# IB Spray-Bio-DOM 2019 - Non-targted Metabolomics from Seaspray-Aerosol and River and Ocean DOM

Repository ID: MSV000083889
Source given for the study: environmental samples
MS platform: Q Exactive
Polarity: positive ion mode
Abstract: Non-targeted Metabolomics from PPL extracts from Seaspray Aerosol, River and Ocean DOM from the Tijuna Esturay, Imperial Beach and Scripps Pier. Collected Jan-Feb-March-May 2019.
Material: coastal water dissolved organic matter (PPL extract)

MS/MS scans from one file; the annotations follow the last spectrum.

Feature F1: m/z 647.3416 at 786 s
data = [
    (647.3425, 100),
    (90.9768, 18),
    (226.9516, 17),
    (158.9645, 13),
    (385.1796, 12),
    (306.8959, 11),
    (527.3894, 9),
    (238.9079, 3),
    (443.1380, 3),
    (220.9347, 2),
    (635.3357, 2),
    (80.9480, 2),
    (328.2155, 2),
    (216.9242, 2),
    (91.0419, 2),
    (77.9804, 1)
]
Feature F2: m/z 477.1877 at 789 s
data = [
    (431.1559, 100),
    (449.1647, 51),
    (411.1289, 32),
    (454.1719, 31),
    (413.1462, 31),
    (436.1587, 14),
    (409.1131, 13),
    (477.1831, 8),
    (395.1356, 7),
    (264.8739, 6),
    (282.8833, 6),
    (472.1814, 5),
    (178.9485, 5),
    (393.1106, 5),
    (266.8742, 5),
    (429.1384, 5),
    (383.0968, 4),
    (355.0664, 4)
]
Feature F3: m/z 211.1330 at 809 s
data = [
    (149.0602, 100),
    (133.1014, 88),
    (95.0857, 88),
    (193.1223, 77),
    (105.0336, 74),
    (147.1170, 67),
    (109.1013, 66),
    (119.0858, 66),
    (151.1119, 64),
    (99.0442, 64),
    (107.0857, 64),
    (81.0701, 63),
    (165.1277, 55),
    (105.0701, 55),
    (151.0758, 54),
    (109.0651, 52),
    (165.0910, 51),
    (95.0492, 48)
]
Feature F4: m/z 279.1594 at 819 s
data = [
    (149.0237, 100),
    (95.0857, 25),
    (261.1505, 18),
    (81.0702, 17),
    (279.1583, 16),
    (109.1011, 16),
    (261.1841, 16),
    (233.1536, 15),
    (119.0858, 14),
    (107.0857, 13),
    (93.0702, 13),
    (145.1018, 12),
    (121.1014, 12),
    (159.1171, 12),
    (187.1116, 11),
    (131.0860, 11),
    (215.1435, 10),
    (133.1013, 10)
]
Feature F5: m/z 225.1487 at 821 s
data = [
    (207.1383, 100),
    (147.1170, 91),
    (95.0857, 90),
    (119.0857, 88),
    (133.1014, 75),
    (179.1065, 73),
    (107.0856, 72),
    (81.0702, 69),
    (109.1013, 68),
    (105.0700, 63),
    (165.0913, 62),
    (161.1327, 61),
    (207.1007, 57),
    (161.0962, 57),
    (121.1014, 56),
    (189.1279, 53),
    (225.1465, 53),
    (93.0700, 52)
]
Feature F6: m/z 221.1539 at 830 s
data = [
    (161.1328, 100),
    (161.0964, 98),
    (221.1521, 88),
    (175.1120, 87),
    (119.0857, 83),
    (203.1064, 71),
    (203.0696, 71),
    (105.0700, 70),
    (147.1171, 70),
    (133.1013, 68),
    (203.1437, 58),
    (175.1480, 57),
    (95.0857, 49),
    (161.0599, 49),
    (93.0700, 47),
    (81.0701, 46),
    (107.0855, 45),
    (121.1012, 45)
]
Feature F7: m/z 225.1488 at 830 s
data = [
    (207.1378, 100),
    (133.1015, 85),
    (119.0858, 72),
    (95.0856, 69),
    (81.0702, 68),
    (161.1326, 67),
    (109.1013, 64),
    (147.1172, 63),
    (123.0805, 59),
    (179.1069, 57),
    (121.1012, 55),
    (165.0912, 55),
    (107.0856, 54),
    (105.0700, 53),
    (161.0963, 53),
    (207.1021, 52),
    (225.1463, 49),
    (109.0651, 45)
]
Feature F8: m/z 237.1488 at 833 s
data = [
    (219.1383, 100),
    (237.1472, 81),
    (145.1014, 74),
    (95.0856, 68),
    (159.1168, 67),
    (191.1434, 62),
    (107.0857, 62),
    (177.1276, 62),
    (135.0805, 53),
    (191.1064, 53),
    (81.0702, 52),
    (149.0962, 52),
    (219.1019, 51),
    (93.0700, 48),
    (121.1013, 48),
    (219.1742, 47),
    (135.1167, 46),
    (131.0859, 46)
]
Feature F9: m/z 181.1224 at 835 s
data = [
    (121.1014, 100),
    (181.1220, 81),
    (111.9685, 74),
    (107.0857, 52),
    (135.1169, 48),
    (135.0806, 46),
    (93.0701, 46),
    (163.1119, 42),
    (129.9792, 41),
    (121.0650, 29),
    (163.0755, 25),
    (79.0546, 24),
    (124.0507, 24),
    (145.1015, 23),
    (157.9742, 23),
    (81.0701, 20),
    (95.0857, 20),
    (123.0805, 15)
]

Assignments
F1 (647.3416): No confident match or formula.
F2 (477.1877): Not annotated.
F3 (211.1330): Likely formula C12H18O3 ([M+H]+, ion C12H19O3+).
Chance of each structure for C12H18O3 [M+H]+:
  Jasmonic acid, CCC=CCC1C(=O)CCC1CC(=O)O 0.16
  none of these 0.84
Fragment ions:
  81.0701: C6H9+
  95.0492: C6H7O+
  95.0857: C7H11+
  99.0442: C5H7O2+
  105.0336: C7H5O+
  105.0701: C8H9+
  107.0857: C8H11+
  109.0651: C7H9O+
  109.1013: C8H13+
  119.0858: C9H11+ (C3H8O3 lost)
  147.1170: C11H15+ (CH2O2 + H2O lost)
  149.0602: C9H9O2+ (C3H10O lost)
  151.0758: C9H11O2+ (C3H8O lost)
  151.1119: C10H15O+ (C2H4O2 lost)
  165.0910: C10H13O2+ (C2H6O lost)
  165.1277: C11H17O+ (CH2O2 lost)
  193.1223: C12H17O2+ (H2O lost)
F4 (279.1594): Likely formula C16H22O4 ([M+H]+, ion C16H23O4+).
Chance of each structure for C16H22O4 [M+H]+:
  Dibutyl phthalate, CCCCOC(=O)c1ccccc1C(=O)OCCCC 0.16
  Octyl hydrogen phthalate, CCCCCCCCOC(=O)c1ccccc1C(=O)O 0.03
  none of these 0.81
Fragment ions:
  81.0702: C6H9+
  93.0702: C7H9+
  95.0857: C7H11+
  107.0857: C8H11+
  109.1011: C8H13+
  119.0858: C9H11+
  121.1014: C9H13+
  131.0860: C10H11+
  145.1018: C11H13+
  149.0237: C8H5O3+
  159.1171: C12H15+
  187.1116: C13H15O+ (C3H8O3 lost)
  215.1435: C15H19O+ (CH2O2 + H2O lost)
  233.1536: C15H21O2+ (CH2O2 lost)
  279.1583: C16H23O4+ (precursor)
F5 (225.1487): Not annotated.
F6 (221.1539): No annotation.
F7 (225.1488): Ion formula C13H21O3+; adduct and structure open. Estimated probability 1.00.
Fragment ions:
  81.0702: C6H9+
  95.0856: C7H11+
  105.0700: C8H9+
  107.0856: C8H11+
  109.0651: C7H9O+
  109.1013: C8H13+
  119.0858: C9H11+
  121.1012: C9H13+
  123.0805: C8H11O+
  147.1172: C11H15+ (C2H6O3 lost)
  161.0963: C11H13O+ (C2H8O2 lost)
  161.1326: C12H17+ (CH2O2 + H2O lost)
  165.0912: C10H13O2+ (C3H8O lost)
  179.1069: C11H15O2+ (C2H6O lost)
  207.1378: C13H19O2+ (H2O lost)
  225.1463: C13H21O3+ (precursor)
F8 (237.1488): No annotation.
F9 (181.1224): Ion formula C11H17O2+; adduct and structure open.
Chance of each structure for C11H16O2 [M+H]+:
  Dihydroactinidiolide, CC1(C)CCCC2(C)OC(=O)C=C12 0.34
  none of these 0.66
Fragment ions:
  79.0546: C6H7+
  81.0701: C6H9+
  93.0701: C7H9+ (C4H8O2 lost)
  95.0857: C7H11+ (C4H6O2 lost)
  107.0857: C8H11+ (C3H6O2 lost)
  121.0650: C8H9O+ (C3H8O lost)
  121.1014: C9H13+ (C2H4O2 lost)
  123.0805: C8H11O+ (C3H6O lost)
  135.0806: C9H11O+ (C2H6O lost)
  135.1169: C10H15+ (CH2O2 lost)
  145.1015: C11H13+ (2 H2O lost)
  163.1119: C11H15O+ (H2O lost)
  181.1220: C11H17O2+ (precursor)
